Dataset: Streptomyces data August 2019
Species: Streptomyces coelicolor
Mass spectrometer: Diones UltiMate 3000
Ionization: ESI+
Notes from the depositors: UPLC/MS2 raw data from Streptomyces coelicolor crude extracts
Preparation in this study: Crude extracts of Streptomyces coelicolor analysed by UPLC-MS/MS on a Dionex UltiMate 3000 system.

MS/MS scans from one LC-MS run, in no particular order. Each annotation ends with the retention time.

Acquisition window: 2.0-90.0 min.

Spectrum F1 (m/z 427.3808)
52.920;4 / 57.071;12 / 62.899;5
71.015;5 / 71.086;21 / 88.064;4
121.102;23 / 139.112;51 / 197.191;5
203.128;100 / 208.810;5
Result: Ion C26H51O4+, likely [M+H]+ of C26H50O4; structure open. Likely class: Fatty Acyls. Observed at 84.1 min.
Ranked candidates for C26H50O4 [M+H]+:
  bis (2ethylhexyl) sebacate, CCCCC(CC)COC(=O)CCCCCCCCC(=O)OCC(CC)CCCC, p=0.30
  Dioctyl sebacate, CCCCCCCCOC(=O)CCCCCCCCC(=O)OCCCCCCCC, p=0.15
  bis(6-methylheptyl) decanedioate, CC(C)CCCCCOC(=O)CCCCCCCCC(=O)OCCCCCC(C)C, p=0.05
  bis(2,2,4-trimethylpentyl) decanedioate, CC(C)CC(C)(C)COC(=O)CCCCCCCCC(=O)OCC(C)(C)CC(C)C, p=0.03
  none of these, p=0.47
Fragment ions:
  57.071 = C4H9+
  71.086 = C5H11+
  121.102 = C9H13+
  139.112 = C9H15O+
  197.191 = C13H25O+
  203.128 = C10H19O4+

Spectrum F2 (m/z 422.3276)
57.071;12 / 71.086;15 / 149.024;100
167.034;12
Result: Ion C25H44NO4+, likely [M+NH4]+ of C25H40O4; structure open. Likely class: Benzene and substituted derivatives. Observed at 81.8 min.
Fragment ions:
  57.071 = C4H9+
  71.086 = C5H11+
  149.024 = C8H5O3+
  167.034 = C8H7O4+

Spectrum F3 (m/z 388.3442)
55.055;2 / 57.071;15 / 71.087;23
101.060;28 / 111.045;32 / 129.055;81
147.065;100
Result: The ion is C22H46NO4+. Observed at 81.9 min.
Fragment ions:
  57.071 = C4H9+
  71.087 = C5H11+
  101.060 = C5H9O2+
  111.045 = C6H7O2+
  129.055 = C6H9O3+
  147.065 = C6H11O4+

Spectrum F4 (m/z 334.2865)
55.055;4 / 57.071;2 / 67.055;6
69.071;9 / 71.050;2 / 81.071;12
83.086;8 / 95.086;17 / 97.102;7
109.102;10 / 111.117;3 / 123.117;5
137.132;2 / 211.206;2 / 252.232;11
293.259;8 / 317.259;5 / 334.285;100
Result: Best ion formula, uncertain: C20H36N3O+. Observed at 83.3 min.
Fragment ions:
  55.055 = C4H7+
  67.055 = C5H7+
  69.071 = C5H9+
  71.050 = C4H7O+
  81.071 = C6H9+
  83.086 = C6H11+
  95.086 = C7H11+
  97.102 = C7H13+
  109.102 = C8H13+
  111.117 = C8H15+
  123.117 = C9H15+
  137.132 = C10H17+ (C10H19N3O lost)
  211.206 = C14H27O+ (C6H9N3 lost)
  252.232 = C16H30NO+ (C4H6N2 lost)
  293.259 = C18H33N2O+ (C2H3N lost)
  317.259 = C20H33N2O+ (NH3 lost)
  334.285 = precursor

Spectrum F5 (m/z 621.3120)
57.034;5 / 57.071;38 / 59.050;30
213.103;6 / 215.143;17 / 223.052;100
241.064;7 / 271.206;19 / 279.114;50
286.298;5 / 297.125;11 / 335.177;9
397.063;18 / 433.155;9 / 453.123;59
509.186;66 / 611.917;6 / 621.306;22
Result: Ion C33H51O7P2+, likely [M+H]+ of C33H50O7P2; structure open. Observed at 81.7 min.
Ranked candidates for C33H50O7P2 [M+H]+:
  CC(C)(C)c1ccc(OP2OCC3(CO2)COP(=O)(Oc2ccc(C(C)(C)C)cc2C(C)(C)C)OC3)c(C(C)(C)C)c1, p=0.30
  CC(C)(C)c1ccc(OP2(=O)OCC3(CO2)COP(=O)(c2ccc(C(C)(C)C)cc2C(C)(C)C)OC3)c(C(C)(C)C)c1 (in silico), p=0.03
  none of these, p=0.67
Fragment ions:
  57.034 = C3H5O+
  57.071 = C4H9+
  59.050 = C3H7O+
  215.143 = C15H19O+
  223.052 = C11H12O3P+
  241.064 = C11H14O4P+
  271.206 = C19H27O+
  297.125 = C15H22O4P+
  397.063 = C17H19O7P2+
  433.155 = C19H31O7P2+ (C14H20 lost)
  453.123 = C21H27O7P2+ (C12H24 lost)
  509.186 = C25H35O7P2+ (C8H16 lost)
  621.306 = precursor

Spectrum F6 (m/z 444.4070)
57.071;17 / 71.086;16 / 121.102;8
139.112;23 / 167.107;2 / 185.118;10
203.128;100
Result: Ion C26H54NO4+, likely [M+NH4]+ of C26H50O4; structure open. Likely class: Fatty Acyls. Observed at 84.2 min.
Ranked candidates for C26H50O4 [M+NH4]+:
  bis (2ethylhexyl) sebacate, CCCCC(CC)COC(=O)CCCCCCCCC(=O)OCC(CC)CCCC, p=0.22
  Dioctyl sebacate, CCCCCCCCOC(=O)CCCCCCCCC(=O)OCCCCCCCC, p=0.08
  none of these, p=0.70
Fragment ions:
  57.071 = C4H9+
  71.086 = C5H11+
  121.102 = C9H13+
  139.112 = C9H15O+
  185.118 = C10H17O3+
  203.128 = C10H19O4+

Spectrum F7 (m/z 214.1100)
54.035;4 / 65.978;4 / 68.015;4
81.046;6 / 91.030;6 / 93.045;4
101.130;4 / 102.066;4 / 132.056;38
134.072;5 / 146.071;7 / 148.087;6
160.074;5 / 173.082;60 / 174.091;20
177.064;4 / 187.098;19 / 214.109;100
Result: The ion is C11H12N5+. Observed at 83.7 min.
Fragment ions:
  54.035 = C3H4N+ (C8H8N4 lost)
  81.046 = C4H5N2+ (C7H7N3 lost)
  93.045 = C5H5N2+ (C6H7N3 lost)
  132.056 = C7H6N3+ (C4H6N2 lost)
  134.072 = C7H8N3+ (C4H4N2 lost)
  146.071 = C8H8N3+ (C3H4N2 lost)
  148.087 = C8H10N3+ (C3H2N2 lost)
  173.082 = C9H9N4+ (C2H3N lost)
  174.091 = C9H10N4+•
  187.098 = C10H11N4+ (HCN lost)
  214.109 = precursor

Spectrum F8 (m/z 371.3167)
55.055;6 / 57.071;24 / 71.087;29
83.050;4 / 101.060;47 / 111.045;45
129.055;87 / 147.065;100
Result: [M+H]+ of Di(2-ethylhexyl) adipate (C22H42O4); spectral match. CCCCC(CC)COC(=O)CCCCC(=O)OCC(CC)CCCC. Observed at 81.9 min.
Fragment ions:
  55.055 = C4H7+
  57.071 = C4H9+ (piece *CCCC)
  71.087 = C5H11+
  101.060 = C5H9O2+
  111.045 = C6H7O2+
  129.055 = C6H9O3+
  147.065 = C6H11O4+

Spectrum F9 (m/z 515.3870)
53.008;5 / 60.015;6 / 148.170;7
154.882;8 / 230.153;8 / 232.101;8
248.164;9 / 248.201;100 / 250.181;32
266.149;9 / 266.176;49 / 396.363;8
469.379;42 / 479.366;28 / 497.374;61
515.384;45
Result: Ion C31H51N2O4+, likely [M+H]+ of C31H50N2O4; structure open. Observed at 84.5 min.
Fragment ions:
  248.164 = C15H22NO2+
  248.201 = C16H26NO+
  250.181 = C15H24NO2+
  266.176 = C15H24NO3+
  396.363 = C28H46N+ (C3H5NO4 lost)
  469.379 = C30H49N2O2+ (CH2O2 lost)
  479.366 = C31H47N2O2+ (2 H2O lost)
  497.374 = C31H49N2O3+ (H2O lost)
  515.384 = precursor

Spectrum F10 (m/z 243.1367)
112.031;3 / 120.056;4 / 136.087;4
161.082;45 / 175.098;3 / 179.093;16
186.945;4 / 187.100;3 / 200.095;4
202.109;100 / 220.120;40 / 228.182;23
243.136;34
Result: The ion is C12H15N6+. This ion alone may not settle the call. Observed at 81.9 min.
Fragment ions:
  120.056 = C6H6N3+ (C6H9N3 lost)
  161.082 = C8H9N4+ (C4H6N2 lost)
  200.095 = C10H10N5+ (C2H5N lost)
  202.109 = C10H12N5+ (C2H3N lost)
  243.136 = precursor

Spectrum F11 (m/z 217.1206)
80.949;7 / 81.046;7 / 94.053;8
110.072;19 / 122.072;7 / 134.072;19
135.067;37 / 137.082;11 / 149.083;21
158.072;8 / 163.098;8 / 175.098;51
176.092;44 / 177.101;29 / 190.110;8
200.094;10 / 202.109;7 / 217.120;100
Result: The ion is C10H13N6+. Observed at 83.3 min.
Fragment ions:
  81.046 = C4H5N2+ (C6H8N4 lost)
  94.053 = C5H6N2+•
  110.072 = C5H8N3+ (C5H5N3 lost)
  122.072 = C6H8N3+ (C4H5N3 lost)
  134.072 = C7H8N3+ (C3H5N3 lost)
  135.067 = C6H7N4+ (C4H6N2 lost)
  137.082 = C6H9N4+ (C4H4N2 lost)
  149.083 = C7H9N4+ (C3H4N2 lost)
  158.072 = C9H8N3+ (CH5N3 lost)
  163.098 = C8H11N4+ (C2H2N2 lost)
  175.098 = C9H11N4+ (CH2N2 lost)
  177.101 = C8H11N5+•
  190.110 = C9H12N5+ (HCN lost)
  200.094 = C10H10N5+ (NH3 lost)
  217.120 = precursor

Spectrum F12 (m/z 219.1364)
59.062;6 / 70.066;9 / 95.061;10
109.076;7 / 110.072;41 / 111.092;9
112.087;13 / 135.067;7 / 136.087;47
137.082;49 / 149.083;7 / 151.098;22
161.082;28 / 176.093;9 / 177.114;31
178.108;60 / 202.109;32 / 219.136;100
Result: The ion is C10H15N6+. Observed at 82.3 min.
Fragment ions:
  59.062 = C2H7N2+ (C8H8N4 lost)
  70.066 = C4H8N+ (C6H7N5 lost)
  95.061 = C5H7N2+ (C5H8N4 lost)
  109.076 = C6H9N2+ (C4H6N4 lost)
  110.072 = C5H8N3+ (C5H7N3 lost)
  111.092 = C6H11N2+ (C4H4N4 lost)
  112.087 = C5H10N3+ (C5H5N3 lost)
  135.067 = C6H7N4+ (C4H8N2 lost)
  136.087 = C7H10N3+ (C3H5N3 lost)
  137.082 = C6H9N4+ (C4H6N2 lost)
  149.083 = C7H9N4+ (C3H6N2 lost)
  151.098 = C7H11N4+ (C3H4N2 lost)
  161.082 = C8H9N4+ (C2H6N2 lost)
  176.093 = C8H10N5+ (C2H5N lost)
  178.108 = C8H12N5+ (C2H3N lost)
  202.109 = C10H12N5+ (NH3 lost)
  219.136 = precursor

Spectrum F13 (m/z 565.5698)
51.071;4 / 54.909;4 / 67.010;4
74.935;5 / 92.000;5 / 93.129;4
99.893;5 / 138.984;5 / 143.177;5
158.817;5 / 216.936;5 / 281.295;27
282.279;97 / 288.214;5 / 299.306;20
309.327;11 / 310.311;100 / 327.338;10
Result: Ion C36H73N2O2+, likely [M+H]+ of C36H72N2O2; structure open. Observed at 87.6 min.
Ranked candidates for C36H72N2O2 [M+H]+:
  N-[2-(hexadecanoylamino)ethyl]octadecanamide, CCCCCCCCCCCCCCCCCC(=O)NCCNC(=O)CCCCCCCCCCCCCCC, p=0.56
  none of these, p=0.44
Fragment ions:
  281.295 = C18H37N2+
  282.279 = C18H36NO+
  299.306 = C18H39N2O+
  309.327 = C20H41N2+
  310.311 = C20H40NO+
  327.338 = C20H43N2O+

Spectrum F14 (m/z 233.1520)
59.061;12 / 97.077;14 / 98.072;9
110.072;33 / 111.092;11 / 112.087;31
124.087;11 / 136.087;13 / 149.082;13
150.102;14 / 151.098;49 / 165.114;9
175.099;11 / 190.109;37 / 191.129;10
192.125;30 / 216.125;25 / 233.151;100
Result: The ion is C11H17N6+. This ion alone may not settle the call. Observed at 82.8 min.
Fragment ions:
  59.061 = C2H7N2+ (C9H10N4 lost)
  97.077 = C5H9N2+ (C6H8N4 lost)
  98.072 = C4H8N3+ (C7H9N3 lost)
  110.072 = C5H8N3+ (C6H9N3 lost)
  111.092 = C6H11N2+ (C5H6N4 lost)
  112.087 = C5H10N3+ (C6H7N3 lost)
  124.087 = C6H10N3+ (C5H7N3 lost)
  136.087 = C7H10N3+ (C4H7N3 lost)
  149.082 = C7H9N4+ (C4H8N2 lost)
  150.102 = C8H12N3+ (C3H5N3 lost)
  151.098 = C7H11N4+ (C4H6N2 lost)
  165.114 = C8H13N4+ (C3H4N2 lost)
  175.099 = C9H11N4+ (C2H6N2 lost)
  190.109 = C9H12N5+ (C2H5N lost)
  191.129 = C10H15N4+ (CH2N2 lost)
  192.125 = C9H14N5+ (C2H3N lost)
  216.125 = C11H14N5+ (NH3 lost)
  233.151 = precursor

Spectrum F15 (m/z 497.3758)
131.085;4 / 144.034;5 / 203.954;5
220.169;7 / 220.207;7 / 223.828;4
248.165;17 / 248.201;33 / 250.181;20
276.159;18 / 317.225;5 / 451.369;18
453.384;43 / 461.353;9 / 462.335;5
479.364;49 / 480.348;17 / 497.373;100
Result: The ion is C31H49N2O3+. Observed at 84.5 min.
Fragment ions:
  131.085 = C10H11+
  220.169 = C14H22NO+
  220.207 = C15H26N+
  248.165 = C15H22NO2+
  248.201 = C16H26NO+
  250.181 = C15H24NO2+
  276.159 = C16H22NO3+
  451.369 = C30H47N2O+ (CH2O2 lost)
  453.384 = C30H49N2O+ (CO2 lost)
  461.353 = C31H45N2O+ (2 H2O lost)
  479.364 = C31H47N2O2+ (H2O lost)
  480.348 = C31H46NO3+ (NH3 lost)
  497.373 = precursor

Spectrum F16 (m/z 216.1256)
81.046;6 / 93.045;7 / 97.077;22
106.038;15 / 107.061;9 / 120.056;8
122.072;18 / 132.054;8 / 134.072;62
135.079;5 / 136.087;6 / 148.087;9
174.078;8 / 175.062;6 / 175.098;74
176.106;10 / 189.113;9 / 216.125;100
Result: The ion is C11H14N5+. Observed at 83.9 min.
Fragment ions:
  81.046 = C4H5N2+ (C7H9N3 lost)
  93.045 = C5H5N2+ (C6H9N3 lost)
  97.077 = C5H9N2+ (C6H5N3 lost)
  107.061 = C6H7N2+ (C5H7N3 lost)
  120.056 = C6H6N3+ (C5H8N2 lost)
  122.072 = C6H8N3+ (C5H6N2 lost)
  134.072 = C7H8N3+ (C4H6N2 lost)
  136.087 = C7H10N3+ (C4H4N2 lost)
  148.087 = C8H10N3+ (C3H4N2 lost)
  174.078 = C8H8N5+ (C3H6 lost)
  175.098 = C9H11N4+ (C2H3N lost)
  176.106 = C9H12N4+•
  189.113 = C10H13N4+ (HCN lost)
  216.125 = precursor

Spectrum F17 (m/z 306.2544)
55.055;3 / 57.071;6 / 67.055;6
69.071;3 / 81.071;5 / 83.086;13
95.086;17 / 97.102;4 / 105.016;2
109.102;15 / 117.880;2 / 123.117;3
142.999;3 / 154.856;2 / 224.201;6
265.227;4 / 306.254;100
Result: The ion is C18H32N3O+. Observed at 81.8 min.
Fragment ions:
  55.055 = C4H7+
  57.071 = C4H9+
  67.055 = C5H7+
  69.071 = C5H9+
  81.071 = C6H9+
  83.086 = C6H11+
  95.086 = C7H11+
  97.102 = C7H13+
  109.102 = C8H13+ (C10H19N3O lost)
  123.117 = C9H15+ (C9H17N3O lost)
  224.201 = C14H26NO+ (C4H6N2 lost)
  265.227 = C16H29N2O+ (C2H3N lost)
  306.254 = precursor

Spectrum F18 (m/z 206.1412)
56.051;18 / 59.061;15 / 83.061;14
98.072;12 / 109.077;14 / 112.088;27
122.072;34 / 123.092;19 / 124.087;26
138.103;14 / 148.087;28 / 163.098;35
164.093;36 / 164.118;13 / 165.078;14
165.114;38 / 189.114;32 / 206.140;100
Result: Best ion formula, uncertain: C10H16N5+. Observed at 81.7 min.
Fragment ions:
  56.051 = C3H6N+ (C7H10N4 lost)
  59.061 = C2H7N2+ (C8H9N3 lost)
  83.061 = C4H7N2+ (C6H9N3 lost)
  98.072 = C4H8N3+ (C6H8N2 lost)
  109.077 = C6H9N2+ (C4H7N3 lost)
  112.088 = C5H10N3+ (C5H6N2 lost)
  122.072 = C6H8N3+ (C4H8N2 lost)
  123.092 = C7H11N2+ (C3H5N3 lost)
  124.087 = C6H10N3+ (C4H6N2 lost)
  138.103 = C7H12N3+ (C3H4N2 lost)
  148.087 = C8H10N3+ (C2H6N2 lost)
  163.098 = C8H11N4+ (C2H5N lost)
  164.093 = C7H10N5+ (C3H6 lost)
  164.118 = C9H14N3+ (CH2N2 lost)
  165.114 = C8H13N4+ (C2H3N lost)
  189.114 = C10H13N4+ (NH3 lost)
  206.140 = precursor

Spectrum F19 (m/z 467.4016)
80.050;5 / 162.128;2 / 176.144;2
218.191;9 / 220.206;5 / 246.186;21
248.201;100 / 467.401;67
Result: Ion C31H51N2O+; neutral C31H50N2O, RDBE 8; structure open. Observed at 84.5 min.
Fragment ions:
  80.050 = C5H6N+
  218.191 = C15H24N+
  220.206 = C15H26N+
  246.186 = C16H24NO+
  248.201 = C16H26NO+
  467.401 = precursor

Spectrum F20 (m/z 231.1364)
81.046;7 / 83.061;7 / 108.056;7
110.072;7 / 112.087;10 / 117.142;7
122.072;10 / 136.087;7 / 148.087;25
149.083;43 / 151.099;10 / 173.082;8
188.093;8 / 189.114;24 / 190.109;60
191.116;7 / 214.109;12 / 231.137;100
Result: The ion is C11H15N6+. This ion alone may not settle the call. Observed at 83.2 min.
Fragment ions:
  81.046 = C4H5N2+ (C7H10N4 lost)
  83.061 = C4H7N2+ (C7H8N4 lost)
  108.056 = C5H6N3+ (C6H9N3 lost)
  110.072 = C5H8N3+ (C6H7N3 lost)
  112.087 = C5H10N3+ (C6H5N3 lost)
  122.072 = C6H8N3+ (C5H7N3 lost)
  136.087 = C7H10N3+ (C4H5N3 lost)
  148.087 = C8H10N3+ (C3H5N3 lost)
  149.083 = C7H9N4+ (C4H6N2 lost)
  151.099 = C7H11N4+ (C4H4N2 lost)
  173.082 = C9H9N4+ (C2H6N2 lost)
  188.093 = C9H10N5+ (C2H5N lost)
  189.114 = C10H13N4+ (CH2N2 lost)
  190.109 = C9H12N5+ (C2H3N lost)
  214.109 = C11H12N5+ (NH3 lost)
  231.137 = precursor
